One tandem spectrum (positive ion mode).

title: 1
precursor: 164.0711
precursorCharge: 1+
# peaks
91.055;2.3 = C7H7+ loss of C2H3NO2
94.066;31.0 = C6H8N+ loss of C3H2O2
100.025;2.9
119.050;7.4 = C8H7O+ loss of CH3NO
120.004;24.3
136.076;20.2 = C8H10NO+ loss of CO
146.060;7.7 = C9H8NO+ loss of H2O
147.044;10.2 = C9H7O2+ loss of NH3
149.047;2.9
164.071;100.0 = precursor
Assignment: C9H10NO2+; most likely C9H9NO2 as [M+H]+. No structure assigned. Confidence 0.90. Elutes at 0.3 min.

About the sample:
Source: Mus musculus
Mass spectrometer: Q Exactive
Preparation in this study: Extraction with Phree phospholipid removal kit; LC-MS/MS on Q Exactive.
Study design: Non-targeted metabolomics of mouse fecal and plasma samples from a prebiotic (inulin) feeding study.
Treatment: inulin prebiotic
Extract: Phree phospholipid removal kit
Material: plasma
Study: Plasma and Fecal Samples
Accession: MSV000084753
